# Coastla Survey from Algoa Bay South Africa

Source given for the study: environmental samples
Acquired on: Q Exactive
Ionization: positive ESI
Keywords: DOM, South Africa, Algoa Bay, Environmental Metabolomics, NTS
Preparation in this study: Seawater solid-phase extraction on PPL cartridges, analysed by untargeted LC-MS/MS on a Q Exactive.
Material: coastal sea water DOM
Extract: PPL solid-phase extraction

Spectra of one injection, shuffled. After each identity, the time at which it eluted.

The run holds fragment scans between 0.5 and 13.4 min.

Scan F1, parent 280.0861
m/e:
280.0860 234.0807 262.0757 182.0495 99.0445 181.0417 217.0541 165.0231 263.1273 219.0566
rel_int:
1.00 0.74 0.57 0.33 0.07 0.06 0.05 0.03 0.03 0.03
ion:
[C11H14N5O2S+ (precursor)] [C10H12N5S+] [C11H12N5OS+] [C6H8N5S+] [C5H7O2+] - [C10H9N4S+] [C6H5N4S+] - -
Ion C11H14N5O2S+, likely [M+H]+ of C11H13N5O2S; structure open. Class: Imidazopyrimidines. (p = 0.98). RT 5.0 min.
Candidates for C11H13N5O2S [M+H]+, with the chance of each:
  CSc1nc(NCC=C(C)C(=O)O)c2[nH]cnc2n1 (in silico) 0.22
  none of these 0.78

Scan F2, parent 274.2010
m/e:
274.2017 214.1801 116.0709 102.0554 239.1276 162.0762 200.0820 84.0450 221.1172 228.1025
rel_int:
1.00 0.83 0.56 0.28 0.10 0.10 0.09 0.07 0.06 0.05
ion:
[C14H28NO4+ (precursor)] [C12H24NO2+] [C5H10NO2+] [C4H8NO2+] - [C6H12NO4+] - [C4H6NO+] - -
Ion C14H28NO4+, likely [M+H]+ of C14H27NO4; structure open. Class: Carboxylic acids and derivatives. (p = 0.95). RT 5.2 min.
Candidates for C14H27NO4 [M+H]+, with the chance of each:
  3-[2-carboxyethyl(octyl)amino]propanoic acid, CCCCCCCCN(CCC(=O)O)CCC(=O)O 0.36
  3-[2-carboxyethyl(2-ethylhexyl)amino]propanoic acid, CCCCC(CC)CN(CCC(=O)O)CCC(=O)O 0.18
  none of these 0.46

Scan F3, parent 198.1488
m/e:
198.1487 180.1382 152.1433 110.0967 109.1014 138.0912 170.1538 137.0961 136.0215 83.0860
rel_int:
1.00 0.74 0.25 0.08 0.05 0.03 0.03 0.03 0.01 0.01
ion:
[C11H20NO2+ (precursor)] [C11H18NO+] [C10H18N+] [C7H12N+] [C8H13+] [C8H12NO+] [C10H20NO+] - - -
The ion is C11H20NO2+. (p = 1.00). RT 5.5 min.

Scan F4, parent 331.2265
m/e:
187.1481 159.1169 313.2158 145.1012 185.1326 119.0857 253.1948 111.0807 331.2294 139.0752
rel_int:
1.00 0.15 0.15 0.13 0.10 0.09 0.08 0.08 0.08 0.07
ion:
[C14H19+] [C12H15+] - [C11H13+] [C14H17+] [C9H11+] [C19H25+] [C7H11O+] [C21H31O3+ (precursor)] [C8H11O2+]
The ion is C21H31O3+. (p = 1.00). RT 5.9 min.

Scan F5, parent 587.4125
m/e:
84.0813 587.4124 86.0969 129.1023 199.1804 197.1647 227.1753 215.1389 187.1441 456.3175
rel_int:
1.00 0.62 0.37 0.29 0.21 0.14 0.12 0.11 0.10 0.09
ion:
[C5H10N+] [C28H55N6O7+ (precursor)] [C5H12N+] [C6H13N2O+] [C11H23N2O+] [C11H21N2O+] [C12H23N2O2+] [C10H19N2O3+] [C9H19N2O2+] [C22H42N5O5+]
Ion C28H55N6O7+, likely [M+H]+ of C28H54N6O7; structure open. Class: Carboxylic acids and derivatives. (p = 0.99). RT 5.3 min.

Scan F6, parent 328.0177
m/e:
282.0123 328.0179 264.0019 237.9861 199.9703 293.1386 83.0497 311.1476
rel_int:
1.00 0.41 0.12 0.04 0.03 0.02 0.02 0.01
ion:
[C12H13BrNO2+] [C13H15BrNO4+ (precursor)] [C12H11BrNO+] - - - - -
Ion C13H15BrNO4+, likely [M+H]+ of C13H14BrNO4; structure open. (p = 0.90). RT 5.3 min.
Candidates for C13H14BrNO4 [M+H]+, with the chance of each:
  5-[[(2-bromobenzoyl)amino]methyl]oxolane-2-carboxylic acid, O=C(NCC1CCC(C(=O)O)O1)c1ccccc1Br 0.21
  none of these 0.79

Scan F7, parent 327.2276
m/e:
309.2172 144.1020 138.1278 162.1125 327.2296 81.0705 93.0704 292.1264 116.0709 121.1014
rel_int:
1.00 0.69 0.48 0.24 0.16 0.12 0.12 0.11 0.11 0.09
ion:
[C17H29N2O3+] [C7H14NO2+] [C9H16N+] [C7H16NO3+] [C17H31N2O4+ (precursor)] [C6H9+] [C7H9+] - [C5H10NO2+] [C9H13+]
Ion C17H31N2O4+, likely [M+H]+ of C17H30N2O4; structure open. Class: Carboxylic acids and derivatives. (p = 0.89). RT 6.0 min.

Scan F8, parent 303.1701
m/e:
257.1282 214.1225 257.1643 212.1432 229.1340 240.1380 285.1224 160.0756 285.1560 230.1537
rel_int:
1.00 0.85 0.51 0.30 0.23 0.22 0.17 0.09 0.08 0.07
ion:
[C15H17N2O2+] [C14H16NO+] - [C15H18N+] [C14H17N2O+] [C16H18NO+] - [C10H10NO+] - [C15H20NO+]
The ion is C17H23N2O3+. (p = 0.99). RT 5.8 min.

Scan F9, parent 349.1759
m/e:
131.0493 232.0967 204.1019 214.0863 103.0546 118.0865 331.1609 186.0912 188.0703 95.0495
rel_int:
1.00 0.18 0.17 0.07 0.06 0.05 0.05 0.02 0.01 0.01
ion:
[C9H7O+] [C13H14NO3+] [C12H14NO2+] [C13H12NO2+] [C8H7+] [C5H12NO2+] - - - -
Ion C18H25N2O5+, likely [M+H]+ of C18H24N2O5; structure open. Class: Carboxylic acids and derivatives. (p = 0.91). RT 5.5 min.
Candidates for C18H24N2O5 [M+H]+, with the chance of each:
  CC(C)C(NC(=O)C(NC(=O)C=Cc1ccccc1)C(C)O)C(=O)O (in silico) 0.10
  none of these 0.90

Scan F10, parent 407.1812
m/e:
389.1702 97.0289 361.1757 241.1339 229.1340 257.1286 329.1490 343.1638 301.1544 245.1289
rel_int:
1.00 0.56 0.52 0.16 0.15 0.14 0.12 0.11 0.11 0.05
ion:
[C20H25N2O6+] [C5H5O2+] [C19H25N2O5+] [C15H17N2O+] [C14H17N2O+] [C15H17N2O2+] - [C16H25NO7+•] [C17H21N2O3+] [C14H17N2O2+]
Ion C20H27N2O7+, likely [M+H]+ of C20H26N2O7; structure open. (p = 0.84). RT 5.9 min.

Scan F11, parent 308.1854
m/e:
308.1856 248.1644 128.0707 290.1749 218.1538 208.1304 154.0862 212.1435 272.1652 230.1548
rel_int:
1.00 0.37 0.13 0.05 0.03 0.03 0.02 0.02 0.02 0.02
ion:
[C17H26NO4+ (precursor)] [C15H22NO2+] [C6H10NO2+] [C17H24NO3+] [C14H20NO+] - [C8H12NO2+] [C15H18N+] [C17H22NO2+] [C15H20NO+]
Ion C17H26NO4+, likely [M+H]+ of C17H25NO4; structure open. (p = 0.75). RT 5.0 min.

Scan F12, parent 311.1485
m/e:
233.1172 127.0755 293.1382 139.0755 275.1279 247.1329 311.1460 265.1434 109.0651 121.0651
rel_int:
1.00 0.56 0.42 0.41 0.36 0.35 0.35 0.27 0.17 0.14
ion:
[C14H17O3+] [C7H11O2+] [C16H21O5+] [C8H11O2+] [C16H19O4+] [C15H19O3+] [C16H23O6+ (precursor)] [C15H21O4+] [C7H9O+] [C8H9O+]
Ion C16H23O6+, likely [M+H]+ of C16H22O6; structure open. (p = 0.93). RT 5.1 min.

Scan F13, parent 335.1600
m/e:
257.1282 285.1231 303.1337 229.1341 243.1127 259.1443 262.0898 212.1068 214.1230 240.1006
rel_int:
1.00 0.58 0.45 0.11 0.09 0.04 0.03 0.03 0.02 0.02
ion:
[C15H17N2O2+] [C16H17N2O3+] [C16H19N2O4+] [C14H17N2O+] [C14H15N2O2+] [C15H19N2O2+] - - - -
Ion C17H23N2O5+, likely [M+H]+ of C17H22N2O5; structure open. (p = 0.93). RT 5.9 min.

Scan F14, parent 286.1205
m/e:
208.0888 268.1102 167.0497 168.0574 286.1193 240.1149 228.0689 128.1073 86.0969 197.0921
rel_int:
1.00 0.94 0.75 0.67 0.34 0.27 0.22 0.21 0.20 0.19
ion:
[C12H15ClN+] [C14H19ClNO2+] [C9H10ClN+•] [C9H11ClN+] [C14H21ClNO3+ (precursor)] [C13H19ClNO+] - [C7H14NO+] [C5H12N+] -
Ion C14H21ClNO3+, likely [M+H]+ of C14H20ClNO3; structure open. Class: Carboxylic acids and derivatives. (p = 0.96). RT 5.4 min.

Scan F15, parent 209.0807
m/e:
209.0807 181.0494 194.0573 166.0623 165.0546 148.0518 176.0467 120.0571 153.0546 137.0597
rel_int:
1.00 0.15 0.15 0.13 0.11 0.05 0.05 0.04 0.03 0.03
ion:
[C11H13O4+ (precursor)] [C9H9O4+] [C10H10O4+•] [C9H10O3+•] [C9H9O3+] [C9H8O2+•] [C10H8O3+•] [C8H8O+•] [C8H9O3+] [C8H9O2+]
The ion is C11H13O4+. (p = 1.00). RT 5.6 min.

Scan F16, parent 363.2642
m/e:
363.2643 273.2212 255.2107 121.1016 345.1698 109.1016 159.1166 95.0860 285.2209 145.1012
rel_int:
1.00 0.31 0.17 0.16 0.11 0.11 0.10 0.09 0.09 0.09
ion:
[C21H35N2O3+ (precursor)] [C19H29O+] [C19H27+] [C9H13+] - [C8H13+] [C12H15+] [C7H11+] - [C11H13+]
Ion formula probably C21H35N2O3+. (p = 0.81). RT 6.0 min.

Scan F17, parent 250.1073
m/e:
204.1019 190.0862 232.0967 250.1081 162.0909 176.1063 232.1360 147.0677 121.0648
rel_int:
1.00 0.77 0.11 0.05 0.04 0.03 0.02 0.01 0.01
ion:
[C12H14NO2+] [C11H12NO2+] [C13H14NO3+] [C13H16NO4+ (precursor)] [C10H12NO+] - - - -
Ion C13H16NO4+, likely [M+H]+ of C13H15NO4; structure open. Class: Carboxylic acids and derivatives. (p = 0.73). RT 5.8 min.

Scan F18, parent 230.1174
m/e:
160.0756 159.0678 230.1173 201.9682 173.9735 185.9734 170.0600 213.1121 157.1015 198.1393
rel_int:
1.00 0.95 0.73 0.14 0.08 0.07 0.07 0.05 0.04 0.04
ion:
[C10H10NO+] [C10H9NO+•] [C14H16NO2+ (precursor)] - - - [C11H8NO+] - [C12H13+] -
The ion is C14H16NO2+. (p = 1.00). RT 5.9 min.

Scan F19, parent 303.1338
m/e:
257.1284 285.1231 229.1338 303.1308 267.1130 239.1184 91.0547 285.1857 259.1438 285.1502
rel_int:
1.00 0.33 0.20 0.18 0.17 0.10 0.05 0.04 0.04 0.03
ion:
[C15H17N2O2+] [C16H17N2O3+] [C14H17N2O+] - [C16H15N2O2+] [C15H15N2O+] [C7H7+] - - -
Ion C16H19N2O4+, likely [M+H]+ of C16H18N2O4; structure open. (p = 0.89). RT 5.4 min.
Candidates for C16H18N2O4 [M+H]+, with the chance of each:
  C=CC1=C(C)C(=CC2=C(C)C(CCC(=O)O)C(=O)N2)NC1=O 0.10
  CCC1=C(C)C(=O)NC1=CC1=NC(=O)C(CCC(=O)O)=C1C (in silico) 0.07
  none of these 0.83

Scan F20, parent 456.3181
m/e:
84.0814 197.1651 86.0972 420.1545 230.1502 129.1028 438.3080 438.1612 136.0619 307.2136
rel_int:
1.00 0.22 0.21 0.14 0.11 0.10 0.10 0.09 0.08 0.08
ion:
[C5H10N+] [C11H21N2O+] [C5H12N+] - [C10H20N3O3+] [C6H13N2O+] [C22H40N5O4+] - [C5H6N5+] [C16H27N4O2+]
The ion is C22H42N5O5+. (p = 0.96). RT 5.4 min.

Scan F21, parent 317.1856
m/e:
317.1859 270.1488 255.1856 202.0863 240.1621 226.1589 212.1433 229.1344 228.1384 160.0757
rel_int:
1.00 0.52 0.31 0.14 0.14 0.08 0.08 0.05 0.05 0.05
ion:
[C18H25N2O3+ (precursor)] [C17H20NO2+] [C17H23N2+] [C12H12NO2+] [C16H20N2+•] [C16H20N+] [C15H18N+] [C14H17N2O+] [C15H18NO+] [C10H10NO+]
Ion C18H25N2O3+, likely [M+H]+ of C18H24N2O3; structure open. (p = 0.98). RT 5.2 min.

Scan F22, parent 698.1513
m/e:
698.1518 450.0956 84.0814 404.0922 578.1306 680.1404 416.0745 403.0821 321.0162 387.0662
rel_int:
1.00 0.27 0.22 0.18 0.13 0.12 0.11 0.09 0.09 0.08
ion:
[C23H27F3N7O15+ (precursor)] - [C5H10N+] - - [C23H25F3N7O14+] - - - -
Ion C23H27F3N7O15+; neutral C23H26F3N7O15, RDBE 13; structure open. RT 6.0 min.

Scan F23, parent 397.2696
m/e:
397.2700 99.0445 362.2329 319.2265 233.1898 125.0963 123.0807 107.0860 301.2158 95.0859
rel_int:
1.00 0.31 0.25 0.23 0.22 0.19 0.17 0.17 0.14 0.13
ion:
[C21H37N2O5+ (precursor)] [C5H7O2+] [C21H32NO4+] [C20H31O3+] [C16H25O+] [C8H13O+] [C8H11O+] [C8H11+] - [C7H11+]
Ion formula probably C21H37N2O5+. (p = 0.83). RT 5.4 min.

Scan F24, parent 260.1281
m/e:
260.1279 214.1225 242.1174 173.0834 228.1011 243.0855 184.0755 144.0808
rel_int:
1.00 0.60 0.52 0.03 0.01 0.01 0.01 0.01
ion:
[C15H18NO3+ (precursor)] [C14H16NO+] [C15H16NO2+] - - - - -
Ion C15H18NO3+, likely [M+H]+ of C15H17NO3; structure open. (p = 0.77). RT 5.0 min.

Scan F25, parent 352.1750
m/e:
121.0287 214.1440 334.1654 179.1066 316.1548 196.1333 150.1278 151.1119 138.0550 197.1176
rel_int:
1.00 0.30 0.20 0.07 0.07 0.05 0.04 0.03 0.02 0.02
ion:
[C7H5O2+] [C11H20NO3+] [C18H24NO5+] [C11H15O2+] [C18H22NO4+] [C11H18NO2+] [C10H16N+] - - -
The ion is C18H26NO6+. (p = 0.99). RT 6.0 min.

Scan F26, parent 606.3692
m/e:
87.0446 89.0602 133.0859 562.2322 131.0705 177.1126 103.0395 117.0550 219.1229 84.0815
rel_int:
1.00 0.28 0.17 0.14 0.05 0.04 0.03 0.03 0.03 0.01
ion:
[C4H7O2+] [C4H9O2+] [C6H13O3+] - [C6H11O3+] [C8H17O4+] - - - -
Ion C26H56NO14+, likely [M+NH4]+ of C26H52O14; structure open. Class: Carboxylic acids and derivatives. (p = 0.99). RT 5.3 min.
Candidates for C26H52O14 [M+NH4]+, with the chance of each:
  CC(=O)OCCOCCOCCOCCOCCOCCOCCOCCOCCOCCOCCOCCO (in silico) 0.23
  none of these 0.77

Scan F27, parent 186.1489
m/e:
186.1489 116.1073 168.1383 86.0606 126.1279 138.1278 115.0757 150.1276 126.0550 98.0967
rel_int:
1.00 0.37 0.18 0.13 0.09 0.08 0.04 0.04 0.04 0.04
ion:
[C10H20NO2+ (precursor)] [C6H14NO+] [C10H18NO+] [C4H8NO+] [C8H16N+] [C9H16N+] [C6H11O2+] [C10H16N+] - [C6H12N+]
The ion is C10H20NO2+. (p = 1.00). RT 5.6 min.

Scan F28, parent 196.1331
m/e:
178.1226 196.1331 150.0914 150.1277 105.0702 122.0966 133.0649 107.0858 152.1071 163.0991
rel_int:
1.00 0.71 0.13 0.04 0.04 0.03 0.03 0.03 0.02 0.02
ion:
[C11H16NO+] [C11H18NO2+ (precursor)] [C9H12NO+] [C10H16N+] - - - - - -
The ion is C11H18NO2+. (p = 1.00). RT 6.0 min.

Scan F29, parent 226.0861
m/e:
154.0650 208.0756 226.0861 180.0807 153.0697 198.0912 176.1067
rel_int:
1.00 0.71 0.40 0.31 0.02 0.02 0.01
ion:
[C11H8N+] [C14H10NO+] [C14H12NO2+ (precursor)] [C13H10N+] - - -
The ion is C14H12NO2+. (p = 1.00). RT 5.6 min.

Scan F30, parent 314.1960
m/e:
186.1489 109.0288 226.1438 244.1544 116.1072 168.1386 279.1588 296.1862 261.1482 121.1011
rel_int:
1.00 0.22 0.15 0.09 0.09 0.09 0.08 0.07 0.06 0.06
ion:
[C10H20NO2+] [C6H5O2+] [C12H20NO3+] [C12H22NO4+] [C6H14NO+] [C10H18NO+] [C16H23O4+] [C16H26NO4+] [C16H21O3+] [C9H13+]
The ion is C16H28NO5+. (p = 0.93). RT 5.7 min.

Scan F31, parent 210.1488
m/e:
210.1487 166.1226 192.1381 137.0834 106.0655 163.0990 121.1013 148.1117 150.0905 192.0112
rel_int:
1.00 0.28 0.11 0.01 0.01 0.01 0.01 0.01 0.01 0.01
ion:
[C12H20NO2+ (precursor)] [C10H16NO+] [C12H18NO+] - - - - - - -
Ion C12H20NO2+, likely [M+H]+ of C12H19NO2; structure open. Class: Pyridines and derivatives. (p = 0.99). RT 5.8 min.

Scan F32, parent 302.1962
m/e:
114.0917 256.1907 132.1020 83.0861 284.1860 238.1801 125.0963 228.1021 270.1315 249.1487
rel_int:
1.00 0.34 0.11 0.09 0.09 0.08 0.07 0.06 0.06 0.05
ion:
[C6H12NO+] [C14H26NO3+] [C6H14NO2+] [C6H11+] [C15H26NO4+] [C14H24NO2+] [C8H13O+] - - [C15H21O3+]
Ion C15H28NO5+, likely [M+H]+ of C15H27NO5; structure open. (p = 0.95). RT 5.7 min.
Candidates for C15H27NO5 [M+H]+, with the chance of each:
  O=C(O)CCCCCCCC(=O)NCCCCCC(=O)O (in silico) 0.13
  none of these 0.87

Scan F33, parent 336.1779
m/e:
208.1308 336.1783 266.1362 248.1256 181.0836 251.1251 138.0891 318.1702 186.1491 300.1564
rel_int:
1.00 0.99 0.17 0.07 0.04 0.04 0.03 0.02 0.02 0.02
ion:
[C10H19NNaO2+] [C16H27NNaO5+ (precursor)] [C12H21NNaO4+] [C12H19NNaO3+] [C8H14NaO3+] [C12H20NaO4+] - - - -
Ion C16H27NNaO5+, likely [M+Na]+ of C16H27NO5; structure open. (p = 0.93). RT 5.6 min.

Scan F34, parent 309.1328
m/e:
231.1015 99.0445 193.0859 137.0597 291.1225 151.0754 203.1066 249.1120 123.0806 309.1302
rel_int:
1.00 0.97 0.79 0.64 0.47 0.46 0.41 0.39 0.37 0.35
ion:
[C14H15O3+] [C5H7O2+] [C11H13O3+] [C8H9O2+] [C16H19O5+] [C9H11O2+] [C13H15O2+] [C14H17O4+] [C8H11O+] -
The ion is C16H21O6+. (p = 1.00). RT 5.6 min.

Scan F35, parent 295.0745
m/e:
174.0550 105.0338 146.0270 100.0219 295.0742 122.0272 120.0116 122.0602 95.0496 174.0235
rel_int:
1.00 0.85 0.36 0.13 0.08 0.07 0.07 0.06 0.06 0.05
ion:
[C10H8NO2+] [C7H5O+] [C5H8NO2S+] [C4H6NS+] [C13H15N2O4S+ (precursor)] [C3H8NO2S+] [C3H6NO2S+] [C7H8NO+] [C6H7O+] -
The ion is C13H15N2O4S+. (p = 0.93). RT 5.0 min.

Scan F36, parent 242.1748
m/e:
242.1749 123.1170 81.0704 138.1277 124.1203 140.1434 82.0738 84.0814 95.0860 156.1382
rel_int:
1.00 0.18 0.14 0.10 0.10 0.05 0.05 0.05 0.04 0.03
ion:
[C13H24NO3+ (precursor)] [C9H15+] [C6H9+] [C9H16N+] - [C9H18N+] - [C5H10N+] [C7H11+] [C9H18NO+]
Ion C13H24NO3+, likely [M+H]+ of C13H23NO3; structure open. (p = 0.85). RT 6.1 min.
Candidates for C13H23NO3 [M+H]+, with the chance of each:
  CC1(C)CC(OC(=O)C2CC2)CC(C)(C)N1O 0.10
  C=C(C)C(=O)OC1CC(C)(C)N(O)C(C)(C)C1 0.05
  none of these 0.85
